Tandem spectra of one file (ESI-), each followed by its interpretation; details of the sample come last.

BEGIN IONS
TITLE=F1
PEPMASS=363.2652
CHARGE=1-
327.289 100 C20H39O3- (loss of HCl)
59.014 49 C2H3O2-
328.294 11
326.269 10
88.040 6
153.020 4
96.960 4
229.158 3
319.191 2
END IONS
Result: C20H40ClO3-; most likely C20H40O3 as [M+Cl]-. No structure assigned. Confidence 0.95. Observed at 325 s. Energy setting: 30.

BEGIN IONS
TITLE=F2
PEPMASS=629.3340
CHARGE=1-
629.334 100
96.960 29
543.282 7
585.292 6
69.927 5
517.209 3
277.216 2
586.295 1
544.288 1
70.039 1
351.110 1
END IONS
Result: Not annotated. Observed at 330 s. Energy setting: 30.

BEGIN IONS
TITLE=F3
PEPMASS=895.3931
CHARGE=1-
113.024 100 C5H5O3-
851.403 95 C43H63O17- (loss of CO2)
852.406 21
809.393 11 C41H61O16- (loss of C3H2O3)
439.320 8 C29H43O3-
157.014 6 C6H5O5-
367.086 5 C13H19O12-
501.319 5 C30H45O6-
175.024 4 C6H7O6-
131.034 4
641.329 4
95.014 3
810.392 3
114.027 2
END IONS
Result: C44H63O19-; most likely C44H64O19 as [M-H]-. No structure assigned. Confidence 0.94. Observed at 328 s. Energy setting: 30.

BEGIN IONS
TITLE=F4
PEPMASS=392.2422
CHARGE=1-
392.243 100 C22H34NO5- precursor
88.040 68 C3H6NO2-
277.216 41 C18H29O2-
348.253 36 C21H34NO3- (loss of CO2)
115.003 28 C4H3O4-
58.030 14 C2H4NO-
71.014 9 C3H3O2-
276.232 8 C18H30NO-
354.299 8
96.960 6
132.030 6 C4H6NO4-
96.993 6 C4HO3-
114.019 6 C4H4NO3-
349.258 6
END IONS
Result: C22H34NO5-; most likely C22H35NO5 as [M-H]-. No structure assigned. Likely class: Carboxylic acids and derivatives. Confidence 1.00. Observed at 330 s. Energy setting: 30.

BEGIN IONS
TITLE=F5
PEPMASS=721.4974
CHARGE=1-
255.232 100 C16H31O2-
721.496 45 C38H74O10P- precursor
256.235 22
484.274 17
113.024 13
483.271 12 C22H44O9P-
152.995 12 C3H6O5P-
485.276 6
325.182 4
293.178 4
253.216 4
85.029 3
254.220 3
96.960 3
END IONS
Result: Tentative: PG 16:0_16:0 (C38H75O10P, [M-H]-). The spectrum gives chain length, not branching or attachment site. (phosphatidylglycerol (or its isomer BMP)). Observed at 330 s. Energy setting: 30.

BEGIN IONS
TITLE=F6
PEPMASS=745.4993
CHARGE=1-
281.247 100 C18H33O2-
745.500 93 C40H74O10P- precursor
509.286 88 C24H46O9P-
279.232 63 C18H31O2-
255.232 39 C16H31O2-
152.995 26 C3H6O5P-
253.216 19 C16H29O2-
510.289 12
282.251 9
227.032 9 C6H12O7P-
280.235 8
171.006 5 C3H8O6P-
78.959 4
256.235 3
END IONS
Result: [M-H]- of PG 34:2, C40H75O10P (rule-based lipid annotation). Observed at 331 s. Energy setting: 30.

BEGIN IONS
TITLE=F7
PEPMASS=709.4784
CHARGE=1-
279.232 100 C18H31O2-
709.486 13 C40H70O8P- precursor
280.235 10
277.216 6 C18H29O2-
281.247 4 C18H33O2-
110.985 4 CH4O4P-
447.250 3 C22H40O7P-
167.011 2 C4H8O5P-
END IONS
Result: *OCC(COP(=O)(O)OC)O* with * = 2 chains, 36:4 in total, C40H71O8P, [M-H]- (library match). Sum composition; the individual chains are not resolved. Observed at 325 s. Energy setting: 30.

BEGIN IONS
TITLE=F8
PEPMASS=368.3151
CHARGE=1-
368.315 100 C22H42NO3- precursor
130.087 82 C6H12NO2-
324.326 10 C21H42NO- (loss of CO2)
131.090 3
END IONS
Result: Composition C22H42NO3-; not identified further. Likely class: Carboxylic acids and derivatives. Confidence 1.00. Observed at 330 s. Energy setting: 30.

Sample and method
Organism: Medicago sativa (alfalfa silage)
Mass spectrometer: Thermo Orbitrap Exploris 120
Sample: material: alfalfa silage; treatment: no inoculation (water spray control); method: negative mode; chromatography: Reversed phase; Phenomenex Kinetex HILIC (50 x 2.1 mm, 2.6 μm); factor: No inoculation
Project: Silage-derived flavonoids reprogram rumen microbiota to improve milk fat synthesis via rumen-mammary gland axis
